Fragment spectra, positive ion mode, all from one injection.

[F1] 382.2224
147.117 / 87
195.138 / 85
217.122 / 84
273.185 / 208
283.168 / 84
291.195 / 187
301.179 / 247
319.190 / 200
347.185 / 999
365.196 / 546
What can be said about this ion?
Ion C20H32NO6+, likely [M+NH4]+ of C20H28O6; structure open. Retention 8.0 min.
Fragment ions: 147.117 = C11H15+ | 195.138 = C12H19O2+ loss of C8H13NO4 | 217.122 = C14H17O2+ loss of C6H15NO4 | 273.185 = C18H25O2+ loss of C2H7NO4 | 283.168 = C19H23O2+ loss of CH9NO4 | 291.195 = C18H27O3+ loss of C2H5NO3 | 301.179 = C19H25O3+ loss of CH7NO3 | 319.190 = C19H27O4+ loss of CH5NO2 | 347.185 = C20H27O5+ loss of H2O + NH3 | 365.196 = C20H29O6+ loss of NH3

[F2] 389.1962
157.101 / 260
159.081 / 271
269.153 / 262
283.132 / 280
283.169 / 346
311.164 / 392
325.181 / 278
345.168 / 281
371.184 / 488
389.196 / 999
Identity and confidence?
Composition C22H29O6+; not identified further. Retention 8.1 min.
Fragment ions: 157.101 = C12H13+ | 159.081 = C11H11O+ | 269.153 = C18H21O2+ loss of C4H8O4 | 283.132 = C18H19O3+ loss of C4H10O3 | 283.169 = C19H23O2+ loss of C3H6O4 | 311.164 = C20H23O3+ loss of C2H6O3 | 325.181 = C21H25O3+ loss of CH2O2 + H2O | 371.184 = C22H27O5+ loss of H2O | 389.196 = C22H29O6+ (precursor)

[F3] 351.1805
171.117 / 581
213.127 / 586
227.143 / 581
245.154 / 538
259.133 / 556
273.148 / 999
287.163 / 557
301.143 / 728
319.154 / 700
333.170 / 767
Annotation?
Composition C19H27O6+; not identified further. Retention 8.1 min.
Fragment ions: 171.117 = C13H15+ loss of C6H12O6 | 213.127 = C15H17O+ loss of C4H10O5 | 227.143 = C16H19O+ loss of C3H8O5 | 245.154 = C16H21O2+ loss of C3H6O4 | 259.133 = C16H19O3+ loss of C3H8O3 | 273.148 = C17H21O3+ loss of C2H6O3 | 287.163 = C18H23O3+ loss of CH2O2 + H2O | 301.143 = C18H21O4+ loss of CH6O2 | 319.154 = C18H23O5+ loss of CH4O | 333.170 = C19H25O5+ loss of H2O

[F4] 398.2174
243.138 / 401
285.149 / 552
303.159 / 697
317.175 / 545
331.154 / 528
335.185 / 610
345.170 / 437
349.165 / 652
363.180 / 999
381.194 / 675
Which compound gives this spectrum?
Ion C20H32NO7+, likely [M+NH4]+ of C20H28O7; structure open. Retention 8.1 min.
Fragment ions: 285.149 = C18H21O3+ loss of C2H11NO4 | 303.159 = C18H23O4+ loss of C2H9NO3 | 317.175 = C19H25O4+ loss of CH7NO3 | 331.154 = C19H23O5+ loss of CH9NO2 | 335.185 = C19H27O5+ loss of CH5NO2 | 345.170 = C20H25O5+ loss of 2 H2O + NH3 | 349.165 = C19H25O6+ loss of CH7NO | 363.180 = C20H27O6+ loss of H2O + NH3

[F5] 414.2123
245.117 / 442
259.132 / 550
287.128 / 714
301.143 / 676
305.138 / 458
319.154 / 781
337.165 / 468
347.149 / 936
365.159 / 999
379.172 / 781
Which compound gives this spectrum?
Ion C20H32NO8+, likely [M+NH4]+ of C20H28O8; structure open. Retention 8.1 min.
Fragment ions: 287.128 = C17H19O4+ loss of C3H13NO4 | 301.143 = C18H21O4+ loss of C2H11NO4 | 305.138 = C17H21O5+ loss of C3H11NO3 | 319.154 = C18H23O5+ loss of C2H9NO3 | 337.165 = C18H25O6+ loss of C2H7NO2 | 347.149 = C19H23O6+ loss of CH9NO2 | 365.159 = C19H25O7+ loss of CH7NO

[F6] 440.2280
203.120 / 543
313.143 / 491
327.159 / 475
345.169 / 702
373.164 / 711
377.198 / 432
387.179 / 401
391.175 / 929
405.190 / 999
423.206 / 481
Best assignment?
Composition C22H34NO8+; not identified further. Retention 8.1 min.
Fragment ions: 313.143 = C19H21O4+ loss of C3H13NO4 | 327.159 = C20H23O4+ loss of C2H11NO4 | 345.169 = C20H25O5+ loss of C2H9NO3 | 373.164 = C21H25O6+ loss of CH9NO2 | 387.179 = C22H27O6+ loss of 2 H2O + NH3 | 391.175 = C21H27O7+ loss of CH7NO | 405.190 = C22H29O7+ loss of H2O + NH3

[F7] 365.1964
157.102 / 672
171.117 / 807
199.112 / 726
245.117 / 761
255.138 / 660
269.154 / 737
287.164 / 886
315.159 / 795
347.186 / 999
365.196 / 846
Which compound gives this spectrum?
Composition C20H29O6+; not identified further. Retention 8.1 min.
Fragment ions: 157.102 = C12H13+ | 171.117 = C13H15+ loss of C7H14O6 | 199.112 = C14H15O+ loss of C6H14O5 | 245.117 = C15H17O3+ loss of C5H12O3 | 255.138 = C17H19O2+ loss of C3H10O4 | 269.154 = C18H21O2+ loss of C2H8O4 | 287.164 = C18H23O3+ loss of C2H6O3 | 315.159 = C19H23O4+ loss of CH6O2 | 347.186 = C20H27O5+ loss of H2O | 365.196 = C20H29O6+ (precursor)

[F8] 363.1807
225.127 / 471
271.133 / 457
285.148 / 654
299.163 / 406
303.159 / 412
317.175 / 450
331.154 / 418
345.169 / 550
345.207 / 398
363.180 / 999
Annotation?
Composition C20H27O6+; not identified further. Retention 8.1 min.
Fragment ions: 225.127 = C16H17O+ loss of C4H10O5 | 271.133 = C17H19O3+ loss of C3H8O3 | 285.148 = C18H21O3+ loss of C2H6O3 | 299.163 = C19H23O3+ loss of CH2O2 + H2O | 303.159 = C18H23O4+ loss of C2H4O2 | 317.175 = C19H25O4+ loss of CH2O2 | 331.154 = C19H23O5+ loss of CH4O | 345.169 = C20H25O5+ loss of H2O | 363.180 = C20H27O6+ (precursor)

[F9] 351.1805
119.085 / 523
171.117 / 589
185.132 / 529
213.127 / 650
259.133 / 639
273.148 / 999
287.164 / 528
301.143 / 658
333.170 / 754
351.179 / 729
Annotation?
Ion C19H27O6+, likely [M+H]+ of C19H26O6; structure open. Retention 8.1 min.
Fragment ions: 119.085 = C9H11+ | 171.117 = C13H15+ loss of C6H12O6 | 185.132 = C14H17+ loss of C5H10O6 | 213.127 = C15H17O+ loss of C4H10O5 | 259.133 = C16H19O3+ loss of C3H8O3 | 273.148 = C17H21O3+ loss of C2H6O3 | 287.164 = C18H23O3+ loss of CH2O2 + H2O | 301.143 = C18H21O4+ loss of CH6O2 | 333.170 = C19H25O5+ loss of H2O | 351.179 = C19H27O6+ (precursor)

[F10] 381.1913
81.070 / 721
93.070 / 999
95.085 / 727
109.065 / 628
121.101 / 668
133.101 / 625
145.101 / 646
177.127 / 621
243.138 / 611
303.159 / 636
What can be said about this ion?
Ion C20H29O7+, likely [M+H]+ of C20H28O7; structure open. Retention 8.2 min.
Fragment ions: 81.070 = C6H9+ | 93.070 = C7H9+ | 95.085 = C7H11+ | 109.065 = C7H9O+ | 121.101 = C9H13+ | 133.101 = C10H13+ | 145.101 = C11H13+ | 177.127 = C12H17O+ | 243.138 = C16H19O2+ loss of C4H10O5 | 303.159 = C18H23O4+ loss of C2H6O3

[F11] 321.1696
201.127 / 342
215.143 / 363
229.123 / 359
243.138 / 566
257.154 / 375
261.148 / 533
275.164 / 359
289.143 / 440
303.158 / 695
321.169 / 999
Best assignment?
Composition C18H25O5+; not identified further. Retention 8.2 min.
Fragment ions: 201.127 = C14H17O+ loss of C4H8O4 | 215.143 = C15H19O+ loss of C3H6O4 | 229.123 = C15H17O2+ loss of C3H8O3 | 243.138 = C16H19O2+ loss of C2H6O3 | 257.154 = C17H21O2+ loss of CH2O2 + H2O | 261.148 = C16H21O3+ loss of C2H4O2 | 275.164 = C17H23O3+ loss of CH2O2 | 289.143 = C17H21O4+ loss of CH4O | 303.158 = C18H23O4+ loss of H2O | 321.169 = C18H25O5+ (precursor)

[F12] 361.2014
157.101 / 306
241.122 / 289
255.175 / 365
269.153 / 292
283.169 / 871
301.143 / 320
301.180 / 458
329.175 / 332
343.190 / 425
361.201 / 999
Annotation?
Composition C21H29O5+; not identified further. Retention 8.2 min.
Fragment ions: 157.101 = C12H13+ | 241.122 = C16H17O2+ loss of C5H12O3 | 255.175 = C18H23O+ loss of C3H6O4 | 269.153 = C18H21O2+ loss of C3H8O3 | 283.169 = C19H23O2+ loss of C2H6O3 | 301.143 = C18H21O4+ loss of C3H8O | 301.180 = C19H25O3+ loss of C2H4O2 | 329.175 = C20H25O4+ loss of CH4O | 343.190 = C21H27O4+ loss of H2O | 361.201 = C21H29O5+ (precursor)

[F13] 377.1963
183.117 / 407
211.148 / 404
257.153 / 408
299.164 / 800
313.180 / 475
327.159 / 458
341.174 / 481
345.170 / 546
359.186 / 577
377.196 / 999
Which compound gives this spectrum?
Composition C21H29O6+; not identified further. Retention 8.2 min.
Fragment ions: 183.117 = C14H15+ loss of C7H14O6 | 211.148 = C16H19+ loss of C5H10O6 | 257.153 = C17H21O2+ loss of C4H8O4 | 299.164 = C19H23O3+ loss of C2H6O3 | 313.180 = C20H25O3+ loss of CH2O2 + H2O | 327.159 = C20H23O4+ loss of CH6O2 | 341.174 = C21H25O4+ loss of 2 H2O | 345.170 = C20H25O5+ loss of CH4O | 359.186 = C21H27O5+ loss of H2O | 377.196 = C21H29O6+ (precursor)

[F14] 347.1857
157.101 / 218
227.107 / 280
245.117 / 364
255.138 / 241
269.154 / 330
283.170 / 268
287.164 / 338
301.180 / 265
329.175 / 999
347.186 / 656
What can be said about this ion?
Composition C20H27O5+; not identified further. Retention 8.2 min.
Fragment ions: 157.101 = C12H13+ loss of C8H14O5 | 227.107 = C15H15O2+ loss of C5H12O3 | 245.117 = C15H17O3+ loss of C5H10O2 | 255.138 = C17H19O2+ loss of C3H8O3 | 269.154 = C18H21O2+ loss of C2H6O3 | 283.170 = C19H23O2+ loss of CH2O2 + H2O | 287.164 = C18H23O3+ loss of C2H4O2 | 301.180 = C19H25O3+ loss of CH2O2 | 329.175 = C20H25O4+ loss of H2O | 347.186 = C20H27O5+ (precursor)

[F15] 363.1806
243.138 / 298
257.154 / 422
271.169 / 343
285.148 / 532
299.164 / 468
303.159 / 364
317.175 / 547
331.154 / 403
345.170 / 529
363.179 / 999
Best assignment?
Composition C20H27O6+; not identified further. Retention 8.2 min.
Fragment ions: 243.138 = C16H19O2+ loss of C4H8O4 | 257.154 = C17H21O2+ loss of C3H6O4 | 271.169 = C18H23O2+ loss of C2H4O4 | 285.148 = C18H21O3+ loss of C2H6O3 | 299.164 = C19H23O3+ loss of CH2O2 + H2O | 303.159 = C18H23O4+ loss of C2H4O2 | 317.175 = C19H25O4+ loss of CH2O2 | 331.154 = C19H23O5+ loss of CH4O | 345.170 = C20H25O5+ loss of H2O | 363.179 = C20H27O6+ (precursor)

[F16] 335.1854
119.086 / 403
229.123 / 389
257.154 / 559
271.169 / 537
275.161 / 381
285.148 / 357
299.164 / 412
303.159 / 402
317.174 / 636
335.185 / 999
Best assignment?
Composition C19H27O5+; not identified further. Retention 8.2 min.
Fragment ions: 119.086 = C9H11+ | 229.123 = C15H17O2+ loss of C4H10O3 | 257.154 = C17H21O2+ loss of C2H6O3 | 271.169 = C18H23O2+ loss of CH2O2 + H2O | 285.148 = C18H21O3+ loss of CH6O2 | 299.164 = C19H23O3+ loss of 2 H2O | 303.159 = C18H23O4+ loss of CH4O | 317.174 = C19H25O4+ loss of H2O | 335.185 = C19H27O5+ (precursor)

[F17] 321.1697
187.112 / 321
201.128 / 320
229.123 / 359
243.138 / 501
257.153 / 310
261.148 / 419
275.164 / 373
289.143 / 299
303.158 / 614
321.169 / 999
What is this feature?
Composition C18H25O5+; not identified further. Retention 8.3 min.
Fragment ions: 187.112 = C13H15O+ loss of C5H10O4 | 201.128 = C14H17O+ loss of C4H8O4 | 229.123 = C15H17O2+ loss of C3H8O3 | 243.138 = C16H19O2+ loss of C2H6O3 | 257.153 = C17H21O2+ loss of CH2O2 + H2O | 261.148 = C16H21O3+ loss of C2H4O2 | 275.164 = C17H23O3+ loss of CH2O2 | 289.143 = C17H21O4+ loss of CH4O | 303.158 = C18H23O4+ loss of H2O | 321.169 = C18H25O5+ (precursor)

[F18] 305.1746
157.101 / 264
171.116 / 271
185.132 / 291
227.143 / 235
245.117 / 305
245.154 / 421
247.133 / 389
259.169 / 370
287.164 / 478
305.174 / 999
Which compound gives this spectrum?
Composition C18H25O4+; not identified further. Retention 8.3 min.
Fragment ions: 157.101 = C12H13+ loss of C6H12O4 | 171.116 = C13H15+ loss of C5H10O4 | 185.132 = C14H17+ loss of C4H8O4 | 227.143 = C16H19O+ loss of C2H6O3 | 245.117 = C15H17O3+ loss of C3H8O | 245.154 = C16H21O2+ loss of C2H4O2 | 247.133 = C15H19O3+ loss of C3H6O | 259.169 = C17H23O2+ loss of CH2O2 | 287.164 = C18H23O3+ loss of H2O | 305.174 = C18H25O4+ (precursor)

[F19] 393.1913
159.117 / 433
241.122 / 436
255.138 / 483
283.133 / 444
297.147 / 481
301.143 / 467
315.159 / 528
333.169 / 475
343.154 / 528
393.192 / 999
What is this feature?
Composition C21H29O7+; not identified further. Retention 8.3 min.
Fragment ions: 159.117 = C12H15+ | 241.122 = C16H17O2+ loss of C5H12O5 | 255.138 = C17H19O2+ loss of C4H10O5 | 283.133 = C18H19O3+ loss of C3H10O4 | 297.147 = C19H21O3+ loss of C2H8O4 | 301.143 = C18H21O4+ loss of C3H8O3 | 315.159 = C19H23O4+ loss of C2H6O3 | 333.169 = C19H25O5+ loss of C2H4O2 | 343.154 = C20H23O5+ loss of CH6O2 | 393.192 = C21H29O7+ (precursor)

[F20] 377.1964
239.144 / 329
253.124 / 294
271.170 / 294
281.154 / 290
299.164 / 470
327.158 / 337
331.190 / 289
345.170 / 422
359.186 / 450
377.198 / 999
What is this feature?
Composition C21H29O6+; not identified further. Retention 8.3 min.
Fragment ions: 239.144 = C17H19O+ loss of C4H10O5 | 271.170 = C18H23O2+ loss of C3H6O4 | 281.154 = C19H21O2+ loss of C2H8O4 | 299.164 = C19H23O3+ loss of C2H6O3 | 327.158 = C20H23O4+ loss of CH6O2 | 331.190 = C20H27O4+ loss of CH2O2 | 345.170 = C20H25O5+ loss of CH4O | 359.186 = C21H27O5+ loss of H2O | 377.198 = C21H29O6+ (precursor)

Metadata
Source given for the study: environmental samples
Instrument: Q Exactive
Preparation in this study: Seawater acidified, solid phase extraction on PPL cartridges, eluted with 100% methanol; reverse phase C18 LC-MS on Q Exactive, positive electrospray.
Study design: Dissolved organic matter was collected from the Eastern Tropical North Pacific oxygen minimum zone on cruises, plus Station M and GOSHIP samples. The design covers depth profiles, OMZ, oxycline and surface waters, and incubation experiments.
Extract: solid phase extraction (PPL), methanol
Method: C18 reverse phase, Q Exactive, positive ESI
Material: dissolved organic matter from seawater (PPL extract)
Dataset: Lab ETNP 2017 and 2018
Tags: DOM, marine metabolomes
